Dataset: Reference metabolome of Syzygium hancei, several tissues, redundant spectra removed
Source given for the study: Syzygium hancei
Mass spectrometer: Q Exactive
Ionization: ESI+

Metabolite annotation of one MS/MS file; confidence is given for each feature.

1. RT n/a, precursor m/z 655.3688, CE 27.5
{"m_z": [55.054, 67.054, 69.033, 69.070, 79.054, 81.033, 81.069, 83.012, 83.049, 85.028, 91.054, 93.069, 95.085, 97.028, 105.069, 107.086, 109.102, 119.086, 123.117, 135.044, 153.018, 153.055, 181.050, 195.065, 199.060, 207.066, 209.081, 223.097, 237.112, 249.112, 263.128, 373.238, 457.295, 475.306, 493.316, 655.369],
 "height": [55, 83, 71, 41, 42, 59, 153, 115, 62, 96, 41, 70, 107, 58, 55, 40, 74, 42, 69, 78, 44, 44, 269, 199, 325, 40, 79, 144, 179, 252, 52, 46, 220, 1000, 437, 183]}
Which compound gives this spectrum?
Composition C34H55O12+; not identified further.
Fragment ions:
55.054: C4H7+
67.054: C5H7+
69.033: C4H5O+
69.070: C5H9+
79.054: C6H7+
81.033: C5H5O+
81.069: C6H9+
83.012: C4H3O2+
83.049: C5H7O+
85.028: C4H5O2+
91.054: C7H7+
93.069: C7H9+
95.085: C7H11+
97.028: C5H5O2+
107.086: C8H11+
109.102: C8H13+
119.086: C9H11+
123.117: C9H15+
135.044: C8H7O2+
153.018: C7H5O4+
153.055: C8H9O3+
181.050: C9H9O4+
195.065: C10H11O4+
199.060: C9H11O5+
207.066: C11H11O4+
209.081: C11H13O4+
223.097: C12H15O4+
237.112: C13H17O4+
249.112: C14H17O4+
263.128: C15H19O4+
373.238: C23H33O4+
457.295: C28H41O5+
475.306: C28H43O6+
493.316: C28H45O7+
655.369: C34H55O12+ precursor

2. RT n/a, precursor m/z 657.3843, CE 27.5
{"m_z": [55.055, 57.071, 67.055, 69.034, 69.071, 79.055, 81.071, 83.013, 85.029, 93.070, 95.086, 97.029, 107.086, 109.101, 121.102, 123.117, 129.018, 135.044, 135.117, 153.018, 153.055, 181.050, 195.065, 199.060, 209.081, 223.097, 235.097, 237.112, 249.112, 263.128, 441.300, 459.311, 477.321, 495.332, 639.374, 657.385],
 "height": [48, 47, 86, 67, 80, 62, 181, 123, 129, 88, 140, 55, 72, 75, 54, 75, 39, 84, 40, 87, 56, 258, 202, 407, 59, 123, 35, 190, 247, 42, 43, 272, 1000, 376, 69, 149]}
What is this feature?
Ion formula probably C34H57O12+.
Fragment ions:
55.055: C4H7+
57.071: C4H9+
67.055: C5H7+
69.034: C4H5O+
69.071: C5H9+
79.055: C6H7+
81.071: C6H9+
83.013: C4H3O2+
85.029: C4H5O2+
93.070: C7H9+
95.086: C7H11+
97.029: C5H5O2+
107.086: C8H11+
109.101: C8H13+
121.102: C9H13+
123.117: C9H15+
135.044: C8H7O2+
135.117: C10H15+
153.018: C7H5O4+
153.055: C8H9O3+
181.050: C9H9O4+
195.065: C10H11O4+
199.060: C9H11O5+
209.081: C11H13O4+
223.097: C12H15O4+
237.112: C13H17O4+
249.112: C14H17O4+
263.128: C15H19O4+
459.311: C28H43O5+
477.321: C28H45O6+
495.332: C28H47O7+
639.374: C34H55O11+ (H2O lost)
657.385: C34H57O12+ precursor

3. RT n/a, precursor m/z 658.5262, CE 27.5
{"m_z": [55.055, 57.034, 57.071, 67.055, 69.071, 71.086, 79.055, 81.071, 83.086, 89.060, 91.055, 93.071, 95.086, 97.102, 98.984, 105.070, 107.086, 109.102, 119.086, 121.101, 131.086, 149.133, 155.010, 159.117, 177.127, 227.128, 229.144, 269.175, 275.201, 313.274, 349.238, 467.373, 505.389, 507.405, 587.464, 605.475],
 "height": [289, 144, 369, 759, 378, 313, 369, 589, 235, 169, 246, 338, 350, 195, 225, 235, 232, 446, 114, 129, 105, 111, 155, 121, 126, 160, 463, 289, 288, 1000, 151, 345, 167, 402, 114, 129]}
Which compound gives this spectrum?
Likely formula C37H68O8 ([M+NH4]+, ion C37H72NO8+).
Fragment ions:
55.055: C4H7+
57.034: C3H5O+
57.071: C4H9+
67.055: C5H7+
69.071: C5H9+
71.086: C5H11+
79.055: C6H7+
81.071: C6H9+
83.086: C6H11+
91.055: C7H7+
93.071: C7H9+
95.086: C7H11+
97.102: C7H13+
105.070: C8H9+
107.086: C8H11+
109.102: C8H13+
119.086: C9H11+
121.101: C9H13+
131.086: C10H11+
149.133: C11H17+
159.117: C12H15+
177.127: C12H17O+
227.128: C12H19O4+
229.144: C12H21O4+
269.175: C15H25O4+
275.201: C18H27O2+
313.274: C19H37O3+
349.238: C21H33O4+
467.373: C28H51O5+

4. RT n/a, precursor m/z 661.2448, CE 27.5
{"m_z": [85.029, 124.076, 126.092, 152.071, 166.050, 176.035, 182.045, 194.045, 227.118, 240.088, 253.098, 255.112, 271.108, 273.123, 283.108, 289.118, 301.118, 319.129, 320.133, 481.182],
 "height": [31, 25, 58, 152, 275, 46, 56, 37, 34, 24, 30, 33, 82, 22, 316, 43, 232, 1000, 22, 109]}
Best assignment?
Likely formula C28H40N2O16 ([M+H]+, ion C28H41N2O16+).
Fragment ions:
126.092: C7H12NO+
152.071: C8H10NO2+
166.050: C8H8NO3+
176.035: C9H6NO3+
182.045: C8H8NO4+
271.108: C15H15N2O3+
283.108: C16H15N2O3+
301.118: C16H17N2O4+
319.129: C16H19N2O5+
481.182: C22H29N2O10+

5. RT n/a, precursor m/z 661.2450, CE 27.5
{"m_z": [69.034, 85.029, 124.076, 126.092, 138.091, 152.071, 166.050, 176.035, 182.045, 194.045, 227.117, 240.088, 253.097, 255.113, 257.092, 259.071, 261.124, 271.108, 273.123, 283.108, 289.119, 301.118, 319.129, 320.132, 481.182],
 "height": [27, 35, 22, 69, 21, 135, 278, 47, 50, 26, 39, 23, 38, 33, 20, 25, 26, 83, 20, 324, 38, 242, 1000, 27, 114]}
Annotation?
Likely formula C28H40N2O16 ([M+H]+, ion C28H41N2O16+).
Fragment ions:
126.092: C7H12NO+
152.071: C8H10NO2+
166.050: C8H8NO3+
176.035: C9H6NO3+
182.045: C8H8NO4+
271.108: C15H15N2O3+
283.108: C16H15N2O3+
301.118: C16H17N2O4+
319.129: C16H19N2O5+
481.182: C22H29N2O10+

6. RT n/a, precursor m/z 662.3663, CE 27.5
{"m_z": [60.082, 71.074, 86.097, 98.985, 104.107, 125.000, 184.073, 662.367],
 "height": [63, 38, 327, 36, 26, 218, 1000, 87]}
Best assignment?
Unknown.

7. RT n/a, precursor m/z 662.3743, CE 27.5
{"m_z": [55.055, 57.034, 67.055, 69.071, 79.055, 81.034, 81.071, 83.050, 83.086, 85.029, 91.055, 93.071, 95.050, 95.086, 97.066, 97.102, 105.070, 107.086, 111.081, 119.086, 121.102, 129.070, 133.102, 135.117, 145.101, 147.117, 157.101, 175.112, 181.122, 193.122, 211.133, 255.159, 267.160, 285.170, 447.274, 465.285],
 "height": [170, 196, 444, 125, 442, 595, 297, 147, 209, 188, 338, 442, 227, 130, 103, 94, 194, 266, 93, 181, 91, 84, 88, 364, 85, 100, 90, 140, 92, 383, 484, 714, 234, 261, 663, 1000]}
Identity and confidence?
Likely formula C32H52O13 ([M+NH4]+, ion C32H56NO13+).
Fragment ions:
55.055: C4H7+
57.034: C3H5O+
67.055: C5H7+
69.071: C5H9+
79.055: C6H7+
81.034: C5H5O+
81.071: C6H9+
83.050: C5H7O+
83.086: C6H11+
85.029: C4H5O2+
91.055: C7H7+
93.071: C7H9+
95.050: C6H7O+
95.086: C7H11+
97.066: C6H9O+
97.102: C7H13+
105.070: C8H9+
107.086: C8H11+
111.081: C7H11O+
119.086: C9H11+
121.102: C9H13+
129.070: C10H9+
133.102: C10H13+
135.117: C10H15+
145.101: C11H13+
147.117: C11H15+
157.101: C12H13+
175.112: C12H15O+
181.122: C11H17O2+
193.122: C12H17O2+
211.133: C12H19O3+
255.159: C14H23O4+
267.160: C15H23O4+
285.170: C15H25O5+
465.285: C26H41O7+

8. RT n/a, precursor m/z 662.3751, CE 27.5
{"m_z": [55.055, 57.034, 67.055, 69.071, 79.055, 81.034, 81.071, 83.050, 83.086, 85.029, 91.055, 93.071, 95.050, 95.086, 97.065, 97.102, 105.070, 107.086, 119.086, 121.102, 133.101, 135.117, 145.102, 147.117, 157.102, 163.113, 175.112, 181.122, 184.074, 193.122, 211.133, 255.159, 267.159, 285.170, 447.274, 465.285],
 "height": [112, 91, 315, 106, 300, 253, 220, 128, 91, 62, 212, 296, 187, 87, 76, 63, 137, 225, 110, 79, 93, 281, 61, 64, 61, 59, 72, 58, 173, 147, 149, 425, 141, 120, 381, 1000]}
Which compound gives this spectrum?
Likely formula C32H52O13 ([M+NH4]+, ion C32H56NO13+).
Fragment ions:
55.055: C4H7+
57.034: C3H5O+
67.055: C5H7+
69.071: C5H9+
79.055: C6H7+
81.034: C5H5O+
81.071: C6H9+
83.050: C5H7O+
83.086: C6H11+
85.029: C4H5O2+
91.055: C7H7+
93.071: C7H9+
95.050: C6H7O+
95.086: C7H11+
97.065: C6H9O+
97.102: C7H13+
105.070: C8H9+
107.086: C8H11+
119.086: C9H11+
121.102: C9H13+
133.101: C10H13+
135.117: C10H15+
145.102: C11H13+
147.117: C11H15+
157.102: C12H13+
175.112: C12H15O+
181.122: C11H17O2+
184.074: C9H12O4+•
193.122: C12H17O2+
211.133: C12H19O3+
255.159: C14H23O4+
267.159: C15H23O4+
285.170: C15H25O5+
465.285: C26H41O7+

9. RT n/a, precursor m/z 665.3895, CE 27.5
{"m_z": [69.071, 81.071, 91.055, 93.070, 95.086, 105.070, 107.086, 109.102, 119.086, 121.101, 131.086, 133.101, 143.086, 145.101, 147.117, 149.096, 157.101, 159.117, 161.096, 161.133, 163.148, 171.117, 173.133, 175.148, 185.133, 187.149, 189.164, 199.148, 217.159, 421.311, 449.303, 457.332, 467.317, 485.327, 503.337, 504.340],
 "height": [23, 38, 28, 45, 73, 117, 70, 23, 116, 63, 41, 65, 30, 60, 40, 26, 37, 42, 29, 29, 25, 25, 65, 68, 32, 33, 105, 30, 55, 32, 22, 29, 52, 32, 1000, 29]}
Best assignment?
Likely formula C36H56O11 ([M+H]+, ion C36H57O11+).
Fragment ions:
93.070: C7H9+
95.086: C7H11+
105.070: C8H9+
107.086: C8H11+
119.086: C9H11+
121.101: C9H13+
131.086: C10H11+
133.101: C10H13+
145.101: C11H13+
147.117: C11H15+
159.117: C12H15+
173.133: C13H17+
175.148: C13H19+
189.164: C14H21+
217.159: C15H21O+
467.317: C30H43O4+
503.337: C30H47O6+

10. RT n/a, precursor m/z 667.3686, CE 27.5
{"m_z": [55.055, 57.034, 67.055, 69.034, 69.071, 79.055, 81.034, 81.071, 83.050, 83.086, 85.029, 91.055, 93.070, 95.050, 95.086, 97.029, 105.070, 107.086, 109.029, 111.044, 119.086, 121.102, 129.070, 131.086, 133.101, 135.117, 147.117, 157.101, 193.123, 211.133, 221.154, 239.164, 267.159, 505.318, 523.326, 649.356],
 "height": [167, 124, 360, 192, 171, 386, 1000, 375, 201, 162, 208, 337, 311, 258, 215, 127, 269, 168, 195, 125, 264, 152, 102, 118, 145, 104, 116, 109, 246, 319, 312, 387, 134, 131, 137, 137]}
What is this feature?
Composition C35H55O12+; not identified further.
Fragment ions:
55.055: C4H7+
57.034: C3H5O+
67.055: C5H7+
69.034: C4H5O+
69.071: C5H9+
79.055: C6H7+
81.034: C5H5O+
81.071: C6H9+
83.050: C5H7O+
83.086: C6H11+
85.029: C4H5O2+
91.055: C7H7+
93.070: C7H9+
95.050: C6H7O+
95.086: C7H11+
97.029: C5H5O2+
105.070: C8H9+
107.086: C8H11+
109.029: C6H5O2+
111.044: C6H7O2+
119.086: C9H11+
121.102: C9H13+
129.070: C10H9+
131.086: C10H11+
133.101: C10H13+
135.117: C10H15+
147.117: C11H15+
157.101: C12H13+
193.123: C12H17O2+
211.133: C12H19O3+
221.154: C14H21O2+
239.164: C14H23O3+
267.159: C15H23O4+
505.318: C29H45O7+

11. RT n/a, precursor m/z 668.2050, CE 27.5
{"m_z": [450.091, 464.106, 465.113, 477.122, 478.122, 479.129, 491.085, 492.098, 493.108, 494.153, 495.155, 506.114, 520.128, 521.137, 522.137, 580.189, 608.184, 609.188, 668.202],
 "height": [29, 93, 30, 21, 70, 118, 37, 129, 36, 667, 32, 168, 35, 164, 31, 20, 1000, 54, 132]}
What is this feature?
Unassigned.

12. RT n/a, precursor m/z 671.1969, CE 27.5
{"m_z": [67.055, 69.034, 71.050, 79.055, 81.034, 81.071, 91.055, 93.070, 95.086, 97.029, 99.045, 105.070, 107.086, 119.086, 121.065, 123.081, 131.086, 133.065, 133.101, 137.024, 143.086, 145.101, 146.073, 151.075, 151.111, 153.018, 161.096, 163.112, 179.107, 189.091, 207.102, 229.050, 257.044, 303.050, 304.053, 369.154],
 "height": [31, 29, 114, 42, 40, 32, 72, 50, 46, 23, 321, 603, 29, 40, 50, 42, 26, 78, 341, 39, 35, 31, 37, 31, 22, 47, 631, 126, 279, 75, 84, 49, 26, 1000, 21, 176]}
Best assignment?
Likely formula C33H34O15 ([M+H]+, ion C33H35O15+).
Fragment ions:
71.050: C4H7O+
79.055: C6H7+
81.034: C5H5O+
91.055: C7H7+
93.070: C7H9+
95.086: C7H11+
99.045: C5H7O2+
105.070: C8H9+
119.086: C9H11+
121.065: C8H9O+
123.081: C8H11O+
133.065: C9H9O+
133.101: C10H13+
153.018: C7H5O4+
161.096: C11H13O+
163.112: C11H15O+
179.107: C11H15O2+
189.091: C12H13O2+
207.102: C12H15O3+
229.050: C13H9O4+
303.050: C15H11O7+
369.154: C18H25O8+

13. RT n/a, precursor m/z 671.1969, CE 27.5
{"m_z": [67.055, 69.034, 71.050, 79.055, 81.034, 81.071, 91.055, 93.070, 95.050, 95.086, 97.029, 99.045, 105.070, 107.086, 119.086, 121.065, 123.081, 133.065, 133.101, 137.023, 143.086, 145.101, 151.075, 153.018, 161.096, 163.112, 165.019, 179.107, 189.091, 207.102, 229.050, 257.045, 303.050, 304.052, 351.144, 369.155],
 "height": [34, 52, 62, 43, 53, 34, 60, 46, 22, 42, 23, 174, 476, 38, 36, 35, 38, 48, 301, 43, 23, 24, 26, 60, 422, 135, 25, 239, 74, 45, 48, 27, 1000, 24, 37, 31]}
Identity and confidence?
Likely formula C33H34O15 ([M+H]+, ion C33H35O15+).
Fragment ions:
69.034: C4H5O+
71.050: C4H7O+
79.055: C6H7+
81.034: C5H5O+
91.055: C7H7+
93.070: C7H9+
95.086: C7H11+
99.045: C5H7O2+
105.070: C8H9+
133.065: C9H9O+
133.101: C10H13+
137.023: C7H5O3+
153.018: C7H5O4+
161.096: C11H13O+
163.112: C11H15O+
179.107: C11H15O2+
189.091: C12H13O2+
207.102: C12H15O3+
229.050: C13H9O4+
303.050: C15H11O7+

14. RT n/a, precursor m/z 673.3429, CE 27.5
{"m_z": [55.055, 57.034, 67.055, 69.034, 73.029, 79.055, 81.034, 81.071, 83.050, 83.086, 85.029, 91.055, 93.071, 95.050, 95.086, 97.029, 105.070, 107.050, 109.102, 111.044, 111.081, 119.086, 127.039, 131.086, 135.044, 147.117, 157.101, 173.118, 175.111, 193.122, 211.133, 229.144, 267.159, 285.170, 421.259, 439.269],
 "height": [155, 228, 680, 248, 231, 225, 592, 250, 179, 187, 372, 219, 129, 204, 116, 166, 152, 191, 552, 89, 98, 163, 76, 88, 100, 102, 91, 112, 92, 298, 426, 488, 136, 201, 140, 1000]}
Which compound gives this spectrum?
Composition C33H53O14+; not identified further.
Fragment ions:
55.055: C4H7+
57.034: C3H5O+
67.055: C5H7+
69.034: C4H5O+
73.029: C3H5O2+
79.055: C6H7+
81.034: C5H5O+
81.071: C6H9+
83.050: C5H7O+
83.086: C6H11+
85.029: C4H5O2+
91.055: C7H7+
93.071: C7H9+
95.050: C6H7O+
95.086: C7H11+
97.029: C5H5O2+
105.070: C8H9+
107.050: C7H7O+
109.102: C8H13+
111.044: C6H7O2+
111.081: C7H11O+
119.086: C9H11+
127.039: C6H7O3+
131.086: C10H11+
135.044: C8H7O2+
147.117: C11H15+
157.101: C12H13+
173.118: C9H17O3+
175.111: C12H15O+
193.122: C12H17O2+
211.133: C12H19O3+
229.144: C12H21O4+
267.159: C15H23O4+
285.170: C15H25O5+
421.259: C24H37O6+
439.269: C24H39O7+

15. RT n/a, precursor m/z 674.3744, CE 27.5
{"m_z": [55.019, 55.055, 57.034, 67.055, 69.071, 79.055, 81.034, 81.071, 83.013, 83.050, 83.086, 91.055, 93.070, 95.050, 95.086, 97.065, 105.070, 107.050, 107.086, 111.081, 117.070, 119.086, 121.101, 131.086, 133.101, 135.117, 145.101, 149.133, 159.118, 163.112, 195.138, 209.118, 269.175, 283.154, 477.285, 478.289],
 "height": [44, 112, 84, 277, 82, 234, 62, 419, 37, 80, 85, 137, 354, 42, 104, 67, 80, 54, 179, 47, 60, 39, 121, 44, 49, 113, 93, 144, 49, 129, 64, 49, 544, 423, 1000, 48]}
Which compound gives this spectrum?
Likely formula C33H52O13 ([M+NH4]+, ion C33H56NO13+).
Fragment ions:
55.019: C3H3O+
55.055: C4H7+
57.034: C3H5O+
67.055: C5H7+
69.071: C5H9+
79.055: C6H7+
81.034: C5H5O+
81.071: C6H9+
83.050: C5H7O+
83.086: C6H11+
91.055: C7H7+
93.070: C7H9+
95.050: C6H7O+
95.086: C7H11+
97.065: C6H9O+
105.070: C8H9+
107.050: C7H7O+
107.086: C8H11+
111.081: C7H11O+
117.070: C9H9+
121.101: C9H13+
131.086: C10H11+
133.101: C10H13+
135.117: C10H15+
145.101: C11H13+
149.133: C11H17+
159.118: C12H15+
163.112: C11H15O+
195.138: C12H19O2+
209.118: C12H17O3+
269.175: C15H25O4+
283.154: C15H23O5+
477.285: C27H41O7+

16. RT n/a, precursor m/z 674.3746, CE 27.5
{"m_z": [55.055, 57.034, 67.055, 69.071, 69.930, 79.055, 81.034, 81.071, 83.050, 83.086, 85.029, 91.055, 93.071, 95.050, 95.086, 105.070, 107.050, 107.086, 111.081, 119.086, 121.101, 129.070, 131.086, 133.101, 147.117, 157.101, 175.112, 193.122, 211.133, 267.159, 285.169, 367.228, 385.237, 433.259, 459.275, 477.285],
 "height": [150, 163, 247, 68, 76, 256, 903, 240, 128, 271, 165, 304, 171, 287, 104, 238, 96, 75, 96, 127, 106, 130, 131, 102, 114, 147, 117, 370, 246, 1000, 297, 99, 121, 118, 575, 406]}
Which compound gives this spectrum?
Likely formula C33H52O13 ([M+NH4]+, ion C33H56NO13+).
Fragment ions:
55.055: C4H7+
57.034: C3H5O+
67.055: C5H7+
69.071: C5H9+
79.055: C6H7+
81.034: C5H5O+
81.071: C6H9+
83.050: C5H7O+
83.086: C6H11+
85.029: C4H5O2+
91.055: C7H7+
93.071: C7H9+
95.050: C6H7O+
95.086: C7H11+
105.070: C8H9+
107.050: C7H7O+
107.086: C8H11+
111.081: C7H11O+
119.086: C9H11+
121.101: C9H13+
129.070: C10H9+
131.086: C10H11+
133.101: C10H13+
147.117: C11H15+
157.101: C12H13+
175.112: C12H15O+
193.122: C12H17O2+
211.133: C12H19O3+
267.159: C15H23O4+
285.169: C15H25O5+
367.228: C24H31O3+
433.259: C25H37O6+
477.285: C27H41O7+

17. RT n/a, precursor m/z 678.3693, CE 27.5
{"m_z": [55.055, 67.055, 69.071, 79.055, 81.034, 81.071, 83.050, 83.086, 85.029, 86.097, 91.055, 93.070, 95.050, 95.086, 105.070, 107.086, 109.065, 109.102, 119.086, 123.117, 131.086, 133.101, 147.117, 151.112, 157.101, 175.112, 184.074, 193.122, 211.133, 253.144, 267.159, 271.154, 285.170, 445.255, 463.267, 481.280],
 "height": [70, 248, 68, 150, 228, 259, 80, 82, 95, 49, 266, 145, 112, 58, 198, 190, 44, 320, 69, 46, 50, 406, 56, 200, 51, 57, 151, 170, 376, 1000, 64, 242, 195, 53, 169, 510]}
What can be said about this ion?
Likely formula C32H52O14 ([M+NH4]+, ion C32H56NO14+).
Fragment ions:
55.055: C4H7+
67.055: C5H7+
69.071: C5H9+
79.055: C6H7+
81.034: C5H5O+
81.071: C6H9+
83.050: C5H7O+
83.086: C6H11+
85.029: C4H5O2+
91.055: C7H7+
93.070: C7H9+
95.050: C6H7O+
95.086: C7H11+
105.070: C8H9+
107.086: C8H11+
109.065: C7H9O+
109.102: C8H13+
119.086: C9H11+
123.117: C9H15+
131.086: C10H11+
133.101: C10H13+
147.117: C11H15+
151.112: C10H15O+
157.101: C12H13+
175.112: C12H15O+
184.074: C9H12O4+•
193.122: C12H17O2+
211.133: C12H19O3+
253.144: C14H21O4+
267.159: C15H23O4+
271.154: C14H23O5+
285.170: C15H25O5+
481.280: C26H41O8+

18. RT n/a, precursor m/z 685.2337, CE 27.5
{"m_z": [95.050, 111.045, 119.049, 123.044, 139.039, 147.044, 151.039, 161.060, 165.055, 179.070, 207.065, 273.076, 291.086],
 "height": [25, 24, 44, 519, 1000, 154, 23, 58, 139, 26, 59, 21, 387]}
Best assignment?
Ion formula probably C31H41O17+.
Fragment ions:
119.049: C8H7O+
123.044: C7H7O2+
139.039: C7H7O3+
147.044: C9H7O2+
161.060: C10H9O2+
165.055: C9H9O3+
207.065: C11H11O4+
291.086: C15H15O6+
